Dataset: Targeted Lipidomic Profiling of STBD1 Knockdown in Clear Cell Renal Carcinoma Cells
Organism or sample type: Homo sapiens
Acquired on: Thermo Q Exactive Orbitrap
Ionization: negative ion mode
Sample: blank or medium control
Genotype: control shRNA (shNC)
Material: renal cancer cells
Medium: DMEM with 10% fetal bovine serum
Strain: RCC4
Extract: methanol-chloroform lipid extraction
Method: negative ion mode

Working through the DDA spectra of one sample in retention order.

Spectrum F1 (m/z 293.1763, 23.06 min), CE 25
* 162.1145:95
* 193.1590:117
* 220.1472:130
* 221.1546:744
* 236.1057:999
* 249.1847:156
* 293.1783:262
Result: C17H25O4-; most likely C17H26O4 as [M-H]-. No structure assigned.
Structure candidates for C17H26O4 [M-H]-, most likely first: 36% CC(C)(C)C1=CC(O)(CCC(=O)O)C=C(C(C)(C)C)C1=O; 4% CCOC(=O)C1=CC(O)(C(C)(C)C)C(=O)C(C(C)(C)C)=C1; 4% (3,5-ditert-butyl-4-hydroxyphenyl) 3-hydroxypropanoate, CC(C)(C)c1cc(OC(=O)CCO)cc(C(C)(C)C)c1O; 56% not listed
Assigned peaks: 293.1783: C17H25O4- (precursor); 236.1057: C13H16O4-•; 221.1546: C14H21O2- loss of C3H4O2; 220.1472: C14H20O2-•; 193.1590: C13H21O-

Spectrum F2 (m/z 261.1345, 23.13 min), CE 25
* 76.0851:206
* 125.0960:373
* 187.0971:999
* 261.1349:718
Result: Ion formula C12H21O6-; adduct and structure open.
Assigned peaks: 261.1349: C12H21O6- (precursor); 187.0971: C9H15O4- loss of C3H6O2

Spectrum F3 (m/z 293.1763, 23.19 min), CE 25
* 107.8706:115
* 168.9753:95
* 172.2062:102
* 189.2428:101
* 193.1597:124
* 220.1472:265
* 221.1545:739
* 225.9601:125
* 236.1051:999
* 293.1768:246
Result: C17H25O4-; most likely C17H26O4 as [M-H]-. No structure assigned.
Structure candidates for C17H26O4 [M-H]-, most likely first: 36% CC(C)(C)C1=CC(O)(CCC(=O)O)C=C(C(C)(C)C)C1=O; 4% CCOC(=O)C1=CC(O)(C(C)(C)C)C(=O)C(C(C)(C)C)=C1; 4% (3,5-ditert-butyl-4-hydroxyphenyl) 3-hydroxypropanoate, CC(C)(C)c1cc(OC(=O)CCO)cc(C(C)(C)C)c1O; 56% not listed
Assigned peaks: 293.1768: C17H25O4- (precursor); 236.1051: C13H16O4-•; 221.1545: C14H21O2- loss of C3H4O2; 220.1472: C14H20O2-•; 193.1597: C13H21O-

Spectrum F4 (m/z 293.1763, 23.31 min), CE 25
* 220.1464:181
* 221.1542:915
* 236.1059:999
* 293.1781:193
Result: C17H25O4-; most likely C17H26O4 as [M-H]-. No structure assigned.
Structure candidates for C17H26O4 [M-H]-, most likely first: 37% CC(C)(C)C1=CC(O)(CCC(=O)O)C=C(C(C)(C)C)C1=O; 4% CCOC(=O)C1=CC(O)(C(C)(C)C)C(=O)C(C(C)(C)C)=C1; 4% (3,5-ditert-butyl-4-hydroxyphenyl) 3-hydroxypropanoate, CC(C)(C)c1cc(OC(=O)CCO)cc(C(C)(C)C)c1O; 55% not listed
Assigned peaks: 293.1781: C17H25O4- (precursor); 236.1059: C13H16O4-•; 221.1542: C14H21O2- loss of C3H4O2; 220.1464: C14H20O2-•

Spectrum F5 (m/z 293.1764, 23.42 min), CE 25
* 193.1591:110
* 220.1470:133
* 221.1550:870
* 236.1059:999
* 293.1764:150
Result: C17H25O4-; most likely C17H26O4 as [M-H]-. No structure assigned.
Structure candidates for C17H26O4 [M-H]-, most likely first: 37% CC(C)(C)C1=CC(O)(CCC(=O)O)C=C(C(C)(C)C)C1=O; 4% CCOC(=O)C1=CC(O)(C(C)(C)C)C(=O)C(C(C)(C)C)=C1; 4% (3,5-ditert-butyl-4-hydroxyphenyl) 3-hydroxypropanoate, CC(C)(C)c1cc(OC(=O)CCO)cc(C(C)(C)C)c1O; 55% not listed
Assigned peaks: 293.1764: C17H25O4- (precursor); 236.1059: C13H16O4-•; 221.1550: C14H21O2- loss of C3H4O2; 220.1470: C14H20O2-•; 193.1591: C13H21O-

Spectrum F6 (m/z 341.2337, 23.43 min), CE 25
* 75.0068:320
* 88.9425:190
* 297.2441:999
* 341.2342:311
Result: Ion formula C19H33O5-; adduct and structure open.
Assigned peaks: 341.2342: C19H33O5- (precursor); 297.2441: C18H33O3- loss of CO2

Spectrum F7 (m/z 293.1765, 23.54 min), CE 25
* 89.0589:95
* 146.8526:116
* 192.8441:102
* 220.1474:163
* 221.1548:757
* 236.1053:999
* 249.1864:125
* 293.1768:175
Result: C17H25O4-; most likely C17H26O4 as [M-H]-. No structure assigned.
Structure candidates for C17H26O4 [M-H]-, most likely first: 36% CC(C)(C)C1=CC(O)(CCC(=O)O)C=C(C(C)(C)C)C1=O; 4% CCOC(=O)C1=CC(O)(C(C)(C)C)C(=O)C(C(C)(C)C)=C1; 4% (3,5-ditert-butyl-4-hydroxyphenyl) 3-hydroxypropanoate, CC(C)(C)c1cc(OC(=O)CCO)cc(C(C)(C)C)c1O; 56% not listed
Assigned peaks: 293.1768: C17H25O4- (precursor); 249.1864: C16H25O2- loss of CO2; 236.1053: C13H16O4-•; 221.1548: C14H21O2- loss of C3H4O2; 220.1474: C14H20O2-•

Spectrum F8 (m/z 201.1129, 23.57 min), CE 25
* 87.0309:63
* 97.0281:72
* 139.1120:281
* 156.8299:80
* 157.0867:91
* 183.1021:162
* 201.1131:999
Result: Ion formula C10H17O4-; adduct and structure open.
Assigned peaks: 201.1131: C10H17O4- (precursor); 183.1021: C10H15O3- loss of H2O; 157.0867: C8H13O3- loss of C2H4O; 139.1120: C9H15O- loss of CH2O3

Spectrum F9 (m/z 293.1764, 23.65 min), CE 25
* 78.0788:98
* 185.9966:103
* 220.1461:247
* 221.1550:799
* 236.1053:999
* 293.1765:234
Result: C17H25O4-; most likely C17H26O4 as [M-H]-. No structure assigned.
Structure candidates for C17H26O4 [M-H]-, most likely first: 36% CC(C)(C)C1=CC(O)(CCC(=O)O)C=C(C(C)(C)C)C1=O; 4% CCOC(=O)C1=CC(O)(C(C)(C)C)C(=O)C(C(C)(C)C)=C1; 4% (3,5-ditert-butyl-4-hydroxyphenyl) 3-hydroxypropanoate, CC(C)(C)c1cc(OC(=O)CCO)cc(C(C)(C)C)c1O; 56% not listed
Assigned peaks: 293.1765: C17H25O4- (precursor); 236.1053: C13H16O4-•; 221.1550: C14H21O2- loss of C3H4O2; 220.1461: C14H20O2-•

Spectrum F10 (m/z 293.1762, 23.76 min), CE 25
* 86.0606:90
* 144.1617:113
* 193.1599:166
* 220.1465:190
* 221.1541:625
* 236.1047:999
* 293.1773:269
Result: C17H25O4-; most likely C17H26O4 as [M-H]-. No structure assigned.
Structure candidates for C17H26O4 [M-H]-, most likely first: 36% CC(C)(C)C1=CC(O)(CCC(=O)O)C=C(C(C)(C)C)C1=O; 4% CCOC(=O)C1=CC(O)(C(C)(C)C)C(=O)C(C(C)(C)C)=C1; 4% (3,5-ditert-butyl-4-hydroxyphenyl) 3-hydroxypropanoate, CC(C)(C)c1cc(OC(=O)CCO)cc(C(C)(C)C)c1O; 56% not listed
Assigned peaks: 293.1773: C17H25O4- (precursor); 236.1047: C13H16O4-•; 221.1541: C14H21O2- loss of C3H4O2; 220.1465: C14H20O2-•; 193.1599: C13H21O-

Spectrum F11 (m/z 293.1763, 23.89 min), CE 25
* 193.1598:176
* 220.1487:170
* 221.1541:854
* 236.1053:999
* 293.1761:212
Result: C17H25O4-; most likely C17H26O4 as [M-H]-. No structure assigned.
Structure candidates for C17H26O4 [M-H]-, most likely first: 37% CC(C)(C)C1=CC(O)(CCC(=O)O)C=C(C(C)(C)C)C1=O; 4% CCOC(=O)C1=CC(O)(C(C)(C)C)C(=O)C(C(C)(C)C)=C1; 4% (3,5-ditert-butyl-4-hydroxyphenyl) 3-hydroxypropanoate, CC(C)(C)c1cc(OC(=O)CCO)cc(C(C)(C)C)c1O; 55% not listed
Assigned peaks: 293.1761: C17H25O4- (precursor); 236.1053: C13H16O4-•; 221.1541: C14H21O2- loss of C3H4O2; 193.1598: C13H21O-

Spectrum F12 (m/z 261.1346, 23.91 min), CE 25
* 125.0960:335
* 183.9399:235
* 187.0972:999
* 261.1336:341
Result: Ion formula C12H21O6-; adduct and structure open.
Assigned peaks: 261.1336: C12H21O6- (precursor); 187.0972: C9H15O4- loss of C3H6O2
